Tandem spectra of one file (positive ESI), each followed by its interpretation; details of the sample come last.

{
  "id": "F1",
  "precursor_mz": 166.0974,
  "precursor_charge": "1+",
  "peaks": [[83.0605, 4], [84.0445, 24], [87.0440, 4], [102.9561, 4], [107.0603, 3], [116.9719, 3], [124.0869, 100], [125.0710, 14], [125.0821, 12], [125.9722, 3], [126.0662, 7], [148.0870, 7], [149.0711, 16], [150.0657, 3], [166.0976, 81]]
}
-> The ion is C8H12N3O+. Estimated probability 1.00. tR 374 s.
Assigned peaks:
- 83.0605 C4H7N2+ (C4H5NO lost)
- 84.0445 C4H6NO+ (C4H6N2 lost)
- 124.0869 C6H10N3+ (C2H2O lost)
- 125.0710 C6H9N2O+ (C2H3N lost)
- 126.0662 C5H8N3O+ (C3H4 lost)
- 148.0870 C8H10N3+ (H2O lost)
- 149.0711 C8H9N2O+ (NH3 lost)
- 166.0976 C8H12N3O+ precursor

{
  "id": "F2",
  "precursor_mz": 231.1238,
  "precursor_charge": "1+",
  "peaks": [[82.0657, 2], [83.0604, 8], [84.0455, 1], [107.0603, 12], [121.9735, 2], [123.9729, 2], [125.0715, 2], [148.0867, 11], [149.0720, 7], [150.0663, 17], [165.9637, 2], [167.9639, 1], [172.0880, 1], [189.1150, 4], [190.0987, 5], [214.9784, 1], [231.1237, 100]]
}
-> C12H15N4O+; most likely C12H14N4O as [M+H]+. No structure assigned. Estimated probability 0.95. tR 370 s.
Structure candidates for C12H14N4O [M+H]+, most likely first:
- Cc1cc(-n2c(C)nc(C)cc2=O)nc(C)n1 (in silico) 0.06
- Cc1cc(N2N=C(C3CC3)CC2=O)nc(C)n1 0.04
- other 0.90
Assigned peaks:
- 82.0657 C5H8N+
- 83.0604 C4H7N2+
- 107.0603 C6H7N2+
- 125.0715 C6H9N2O+
- 148.0867 C8H10N3+ (C4H5NO lost)
- 150.0663 C7H8N3O+ (C5H7N lost)
- 231.1237 C12H15N4O+ precursor

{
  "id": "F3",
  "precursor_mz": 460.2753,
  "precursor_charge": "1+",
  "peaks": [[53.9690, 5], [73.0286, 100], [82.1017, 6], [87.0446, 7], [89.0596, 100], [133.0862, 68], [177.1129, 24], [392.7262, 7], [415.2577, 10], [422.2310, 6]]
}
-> C19H42NO11+; most likely C19H38O11 as [M+NH4]+. No structure assigned. Likely class: Carboxylic acids and derivatives. Estimated probability 0.96. tR 377 s.
Structure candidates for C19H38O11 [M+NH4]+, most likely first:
- O=COCCOCCOCCOCCOCCOCCOCCOCCOCCO (in silico) 0.21
- other 0.79
Assigned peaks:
- 73.0286 C3H5O2+
- 87.0446 C4H7O2+
- 89.0596 C4H9O2+
- 133.0862 C6H13O3+
- 177.1129 C8H17O4+

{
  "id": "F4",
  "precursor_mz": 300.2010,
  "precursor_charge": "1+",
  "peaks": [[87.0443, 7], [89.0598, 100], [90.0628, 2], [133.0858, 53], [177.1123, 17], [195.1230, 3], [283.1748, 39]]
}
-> [M+NH4]+ of C12H26O7: Hexaethylene glycol, OCCOCCOCCOCCOCCOCCO. Likely class: Organooxygen compounds. Estimated probability 0.94. tR 368 s.
Structure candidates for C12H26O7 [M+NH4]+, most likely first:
- Hexaethylene glycol, OCCOCCOCCOCCOCCOCCO 0.94
- other 0.06
Assigned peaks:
- 87.0443 C4H7O2+
- 89.0598 C4H9O2+ (*CCOCCO)
- 133.0858 C6H13O3+ (*CCOCCOCCO)
- 283.1748 C12H27O7+ (NH3 lost)

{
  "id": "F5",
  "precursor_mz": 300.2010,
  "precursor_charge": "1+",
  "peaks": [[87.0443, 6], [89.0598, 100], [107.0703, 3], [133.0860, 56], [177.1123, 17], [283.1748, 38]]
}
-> [M+NH4]+ of C12H26O7: Hexaethylene glycol, OCCOCCOCCOCCOCCOCCO. Likely class: Organooxygen compounds. Estimated probability 0.95. tR 357 s.
Structure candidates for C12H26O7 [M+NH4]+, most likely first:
- Hexaethylene glycol, OCCOCCOCCOCCOCCOCCO 0.95
- other 0.05
Assigned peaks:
- 87.0443 C4H7O2+
- 89.0598 C4H9O2+ (*CCOCCO)
- 133.0860 C6H13O3+ (*CCOCCOCCO)
- 283.1748 C12H27O7+ (NH3 lost)

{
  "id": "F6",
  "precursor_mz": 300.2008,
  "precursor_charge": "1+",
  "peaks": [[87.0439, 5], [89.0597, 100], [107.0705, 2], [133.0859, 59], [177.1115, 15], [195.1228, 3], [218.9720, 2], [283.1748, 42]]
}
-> [M+NH4]+ of C12H26O7: Hexaethylene glycol, OCCOCCOCCOCCOCCOCCO. Likely class: Organooxygen compounds. Estimated probability 0.94. tR 379 s.
Structure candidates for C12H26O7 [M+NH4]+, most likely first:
- Hexaethylene glycol, OCCOCCOCCOCCOCCOCCO 0.94
- other 0.06
Assigned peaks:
- 87.0439 C4H7O2+
- 89.0597 C4H9O2+ (*CCOCCO)
- 133.0859 C6H13O3+ (*CCOCCOCCO)
- 283.1748 C12H27O7+ (NH3 lost)

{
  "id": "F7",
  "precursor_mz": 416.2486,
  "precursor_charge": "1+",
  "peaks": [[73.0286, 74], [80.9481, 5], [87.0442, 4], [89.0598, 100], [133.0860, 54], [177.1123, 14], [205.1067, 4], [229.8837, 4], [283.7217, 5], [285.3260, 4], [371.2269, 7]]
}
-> C17H38NO10+; most likely C17H34O10 as [M+NH4]+. No structure assigned. Likely class: Carboxylic acids and derivatives. Estimated probability 0.90. tR 372 s.
Structure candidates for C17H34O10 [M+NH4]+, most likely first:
- O=COCCOCCOCCOCCOCCOCCOCCOCCO (in silico) 0.21
- other 0.79
Assigned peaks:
- 73.0286 C3H5O2+
- 89.0598 C4H9O2+
- 133.0860 C6H13O3+
- 177.1123 C8H17O4+
- 371.2269 C16H35O9+ (CH3NO lost)

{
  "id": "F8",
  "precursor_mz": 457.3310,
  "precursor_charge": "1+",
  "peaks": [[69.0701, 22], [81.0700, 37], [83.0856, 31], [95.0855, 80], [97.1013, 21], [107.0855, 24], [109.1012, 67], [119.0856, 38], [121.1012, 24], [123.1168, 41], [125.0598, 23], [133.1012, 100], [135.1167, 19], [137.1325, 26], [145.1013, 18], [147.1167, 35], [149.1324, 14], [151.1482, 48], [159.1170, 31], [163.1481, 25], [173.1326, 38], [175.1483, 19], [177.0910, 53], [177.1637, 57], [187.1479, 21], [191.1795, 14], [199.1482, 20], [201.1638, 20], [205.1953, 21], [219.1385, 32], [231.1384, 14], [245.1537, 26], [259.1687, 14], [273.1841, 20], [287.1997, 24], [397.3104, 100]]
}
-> The ion is C29H45O4+. Likely class: Prenol lipids. Estimated probability 1.00. tR 359 s.
Assigned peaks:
- 69.0701 C5H9+
- 81.0700 C6H9+
- 83.0856 C6H11+
- 95.0855 C7H11+
- 97.1013 C7H13+
- 107.0855 C8H11+
- 109.1012 C8H13+
- 119.0856 C9H11+
- 121.1012 C9H13+
- 123.1168 C9H15+
- 125.0598 C7H9O2+
- 133.1012 C10H13+
- 135.1167 C10H15+
- 137.1325 C10H17+
- 145.1013 C11H13+
- 147.1167 C11H15+
- 149.1324 C11H17+
- 151.1482 C11H19+
- 159.1170 C12H15+
- 163.1481 C12H19+
- 173.1326 C13H17+
- 175.1483 C13H19+
- 177.0910 C11H13O2+
- 177.1637 C13H21+
- 187.1479 C14H19+
- 191.1795 C14H23+
- 199.1482 C15H19+
- 201.1638 C15H21+
- 205.1953 C15H25+
- 219.1385 C14H19O2+
- 231.1384 C15H19O2+
- 245.1537 C16H21O2+
- 259.1687 C17H23O2+
- 273.1841 C18H25O2+
- 287.1997 C19H27O2+
- 397.3104 C27H41O2+ (C2H4O2 lost)

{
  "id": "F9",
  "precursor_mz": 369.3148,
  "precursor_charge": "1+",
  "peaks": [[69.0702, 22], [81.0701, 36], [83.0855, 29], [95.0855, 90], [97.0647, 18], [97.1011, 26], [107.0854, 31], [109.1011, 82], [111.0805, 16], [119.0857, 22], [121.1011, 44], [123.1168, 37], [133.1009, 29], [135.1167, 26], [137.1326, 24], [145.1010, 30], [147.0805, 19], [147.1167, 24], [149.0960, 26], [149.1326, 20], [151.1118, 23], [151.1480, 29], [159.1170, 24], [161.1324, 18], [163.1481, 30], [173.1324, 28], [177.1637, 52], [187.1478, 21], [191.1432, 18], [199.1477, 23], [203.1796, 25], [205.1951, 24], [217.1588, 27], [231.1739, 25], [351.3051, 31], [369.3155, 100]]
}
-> The ion is C26H41O+. Estimated probability 0.99. tR 363 s.
Assigned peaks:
- 69.0702 C5H9+
- 81.0701 C6H9+
- 83.0855 C6H11+
- 95.0855 C7H11+
- 97.0647 C6H9O+
- 97.1011 C7H13+
- 107.0854 C8H11+
- 109.1011 C8H13+
- 111.0805 C7H11O+
- 119.0857 C9H11+
- 121.1011 C9H13+
- 123.1168 C9H15+
- 133.1009 C10H13+
- 135.1167 C10H15+
- 137.1326 C10H17+
- 145.1010 C11H13+
- 147.0805 C10H11O+
- 147.1167 C11H15+
- 149.0960 C10H13O+
- 149.1326 C11H17+
- 151.1118 C10H15O+
- 151.1480 C11H19+
- 159.1170 C12H15+
- 161.1324 C12H17+
- 163.1481 C12H19+
- 173.1324 C13H17+
- 177.1637 C13H21+
- 187.1478 C14H19+
- 191.1432 C13H19O+
- 199.1477 C15H19+
- 203.1796 C15H23+
- 205.1951 C15H25+
- 217.1588 C15H21O+
- 231.1739 C16H23O+
- 351.3051 C26H39+ (H2O lost)
- 369.3155 C26H41O+ precursor

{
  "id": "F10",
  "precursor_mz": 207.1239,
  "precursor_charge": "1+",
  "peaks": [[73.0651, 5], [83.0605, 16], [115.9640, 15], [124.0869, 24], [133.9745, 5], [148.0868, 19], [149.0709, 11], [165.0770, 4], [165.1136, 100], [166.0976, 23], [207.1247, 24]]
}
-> The ion is C10H15N4O+. Estimated probability 0.95. tR 369 s.
Assigned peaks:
- 73.0651 C4H9O+
- 83.0605 C4H7N2+
- 124.0869 C6H10N3+ (C4H5NO lost)
- 148.0868 C8H10N3+ (C2H5NO lost)
- 149.0709 C8H9N2O+ (C2H6N2 lost)
- 165.1136 C8H13N4+ (C2H2O lost)
- 166.0976 C8H12N3O+ (C2H3N lost)
- 207.1247 C10H15N4O+ precursor

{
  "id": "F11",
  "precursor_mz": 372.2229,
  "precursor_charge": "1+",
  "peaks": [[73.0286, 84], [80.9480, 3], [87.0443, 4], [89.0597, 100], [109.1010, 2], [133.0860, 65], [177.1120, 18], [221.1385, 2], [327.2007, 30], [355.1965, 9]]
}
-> C15H34NO9+; most likely C15H30O9 as [M+NH4]+. No structure assigned. Likely class: Carboxylic acids and derivatives. Estimated probability 0.99. tR 359 s.
Structure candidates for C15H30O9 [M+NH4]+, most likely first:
- O=COCCOCCOCCOCCOCCOCCOCCO (in silico) 0.22
- O=C(O)CCOCCOCCOCCOCCOCCOCCO 0.05
- other 0.73
Assigned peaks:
- 73.0286 C3H5O2+
- 89.0597 C4H9O2+
- 133.0860 C6H13O3+
- 177.1120 C8H17O4+
- 327.2007 C14H31O8+ (CH3NO lost)
- 355.1965 C15H31O9+ (NH3 lost)

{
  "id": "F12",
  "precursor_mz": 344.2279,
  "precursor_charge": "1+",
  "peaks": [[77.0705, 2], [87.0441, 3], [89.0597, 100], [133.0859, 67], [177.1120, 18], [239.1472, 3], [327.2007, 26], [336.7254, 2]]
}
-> [M+NH4]+ of C14H30O8: heptaethylene glycol, OCCOCCOCCOCCOCCOCCOCCO. Likely class: Organooxygen compounds. Estimated probability 0.96. tR 373 s.
Structure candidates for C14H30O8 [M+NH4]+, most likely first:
- heptaethylene glycol, OCCOCCOCCOCCOCCOCCOCCO 0.96
- other 0.04
Assigned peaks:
- 89.0597 C4H9O2+ (*CCOCCO)
- 133.0859 C6H13O3+ (*CCOCCOCCO)
- 177.1120 C8H17O4+ (*CCOCCOCCOCCO)
- 327.2007 C14H31O8+ (NH3 lost)

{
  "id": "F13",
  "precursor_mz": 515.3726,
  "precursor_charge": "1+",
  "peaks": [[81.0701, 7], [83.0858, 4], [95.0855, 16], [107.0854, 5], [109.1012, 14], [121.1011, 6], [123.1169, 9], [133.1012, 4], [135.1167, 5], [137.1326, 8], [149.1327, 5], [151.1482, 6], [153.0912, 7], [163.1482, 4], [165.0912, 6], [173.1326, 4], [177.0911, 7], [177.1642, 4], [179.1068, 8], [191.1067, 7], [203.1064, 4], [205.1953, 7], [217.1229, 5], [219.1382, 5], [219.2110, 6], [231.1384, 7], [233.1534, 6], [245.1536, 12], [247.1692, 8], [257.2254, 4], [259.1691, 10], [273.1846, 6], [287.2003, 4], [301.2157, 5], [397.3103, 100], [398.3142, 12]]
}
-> The ion is C32H51O5+. Likely class: Prenol lipids. Estimated probability 1.00. tR 354 s.
Assigned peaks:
- 81.0701 C6H9+
- 95.0855 C7H11+
- 107.0854 C8H11+
- 109.1012 C8H13+
- 121.1011 C9H13+
- 123.1169 C9H15+
- 135.1167 C10H15+
- 137.1326 C10H17+
- 149.1327 C11H17+
- 151.1482 C11H19+
- 153.0912 C9H13O2+
- 163.1482 C12H19+
- 165.0912 C10H13O2+
- 177.0911 C11H13O2+
- 179.1068 C11H15O2+
- 191.1067 C12H15O2+
- 205.1953 C15H25+
- 217.1229 C14H17O2+
- 219.1382 C14H19O2+
- 219.2110 C16H27+
- 231.1384 C15H19O2+
- 233.1534 C15H21O2+
- 245.1536 C16H21O2+
- 247.1692 C16H23O2+
- 259.1691 C17H23O2+
- 273.1846 C18H25O2+
- 301.2157 C20H29O2+
- 397.3103 C27H41O2+

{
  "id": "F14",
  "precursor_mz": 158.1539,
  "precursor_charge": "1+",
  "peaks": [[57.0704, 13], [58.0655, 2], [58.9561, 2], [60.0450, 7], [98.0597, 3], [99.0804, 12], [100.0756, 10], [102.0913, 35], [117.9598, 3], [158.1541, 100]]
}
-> C9H20NO+; most likely C9H19NO as [M+H]+. No structure assigned. Estimated probability 0.94. tR 378 s.
Structure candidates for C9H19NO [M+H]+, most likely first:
- N,N-dibutylformamide, CCCCN(C=O)CCCC 0.08
- N-heptylacetamide, CCCCCCCNC(C)=O 0.05
- 3-methyl-N-propylpentanamide, CCCNC(=O)CC(C)CC 0.05
- other 0.82
Assigned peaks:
- 57.0704 C4H9+
- 58.0655 C3H8N+
- 60.0450 C2H6NO+ (C7H14 lost)
- 99.0804 C6H11O+ (C3H9N lost)
- 100.0756 C5H10NO+ (C4H10 lost)
- 102.0913 C5H12NO+ (C4H8 lost)
- 158.1541 C9H20NO+ precursor

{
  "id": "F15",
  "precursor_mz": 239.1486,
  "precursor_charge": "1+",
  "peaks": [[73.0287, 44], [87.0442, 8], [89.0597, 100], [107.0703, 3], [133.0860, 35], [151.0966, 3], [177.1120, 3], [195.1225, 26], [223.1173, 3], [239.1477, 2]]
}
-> The ion is C10H23O6+. Likely class: Organooxygen compounds. Estimated probability 1.00. tR 371 s.
Assigned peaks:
- 73.0287 C3H5O2+
- 87.0442 C4H7O2+
- 89.0597 C4H9O2+
- 133.0860 C6H13O3+
- 195.1225 C8H19O5+ (C2H4O lost)
- 239.1477 C10H23O6+ precursor

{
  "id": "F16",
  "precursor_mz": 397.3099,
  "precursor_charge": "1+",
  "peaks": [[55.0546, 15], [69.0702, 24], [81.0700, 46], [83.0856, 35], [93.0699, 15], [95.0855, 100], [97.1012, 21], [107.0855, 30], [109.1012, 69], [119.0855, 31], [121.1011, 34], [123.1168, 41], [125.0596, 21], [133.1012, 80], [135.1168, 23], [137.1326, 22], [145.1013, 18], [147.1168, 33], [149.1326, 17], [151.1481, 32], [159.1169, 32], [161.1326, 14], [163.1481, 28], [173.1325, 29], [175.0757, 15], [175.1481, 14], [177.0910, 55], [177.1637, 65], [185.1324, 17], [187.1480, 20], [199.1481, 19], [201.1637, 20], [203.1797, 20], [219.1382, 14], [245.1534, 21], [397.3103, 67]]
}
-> The ion is C27H41O2+. Estimated probability 1.00. tR 360 s.
Assigned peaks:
- 55.0546 C4H7+
- 69.0702 C5H9+
- 81.0700 C6H9+
- 83.0856 C6H11+
- 93.0699 C7H9+
- 95.0855 C7H11+
- 97.1012 C7H13+
- 107.0855 C8H11+
- 109.1012 C8H13+
- 119.0855 C9H11+
- 121.1011 C9H13+
- 123.1168 C9H15+
- 125.0596 C7H9O2+
- 133.1012 C10H13+
- 135.1168 C10H15+
- 137.1326 C10H17+
- 145.1013 C11H13+
- 147.1168 C11H15+
- 149.1326 C11H17+
- 151.1481 C11H19+
- 159.1169 C12H15+
- 161.1326 C12H17+
- 163.1481 C12H19+
- 173.1325 C13H17+
- 175.0757 C11H11O2+
- 175.1481 C13H19+
- 177.0910 C11H13O2+
- 177.1637 C13H21+
- 185.1324 C14H17+
- 187.1480 C14H19+
- 199.1481 C15H19+
- 201.1637 C15H21+
- 203.1797 C15H23+
- 219.1382 C14H19O2+
- 245.1534 C16H21O2+
- 397.3103 C27H41O2+ precursor

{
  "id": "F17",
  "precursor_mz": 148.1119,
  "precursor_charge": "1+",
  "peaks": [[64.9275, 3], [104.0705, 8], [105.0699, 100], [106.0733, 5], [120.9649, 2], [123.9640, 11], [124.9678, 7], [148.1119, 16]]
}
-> The ion is C10H14N+. Estimated probability 0.99. tR 376 s.
Assigned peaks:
- 105.0699 C8H9+ (C2H5N lost)
- 148.1119 C10H14N+ precursor

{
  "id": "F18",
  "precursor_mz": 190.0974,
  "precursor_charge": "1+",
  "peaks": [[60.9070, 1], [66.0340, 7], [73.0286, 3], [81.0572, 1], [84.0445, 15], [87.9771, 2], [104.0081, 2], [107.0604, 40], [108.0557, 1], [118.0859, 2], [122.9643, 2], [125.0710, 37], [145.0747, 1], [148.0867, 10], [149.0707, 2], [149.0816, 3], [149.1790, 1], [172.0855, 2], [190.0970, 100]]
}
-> The ion is C10H12N3O+. Estimated probability 0.99. tR 369 s.
Assigned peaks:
- 66.0340 C4H4N+
- 84.0445 C4H6NO+
- 107.0604 C6H7N2+ (C4H5NO lost)
- 125.0710 C6H9N2O+ (C4H3N lost)
- 148.0867 C8H10N3+ (C2H2O lost)
- 149.0707 C8H9N2O+ (C2H3N lost)
- 190.0970 C10H12N3O+ precursor

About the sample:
Source given for the study: environmental samples
MS platform: Q Exactive
Preparation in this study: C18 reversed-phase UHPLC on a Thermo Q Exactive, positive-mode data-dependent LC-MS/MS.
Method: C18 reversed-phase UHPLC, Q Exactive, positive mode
Dataset: EMP 500 Metabolomics
Tags: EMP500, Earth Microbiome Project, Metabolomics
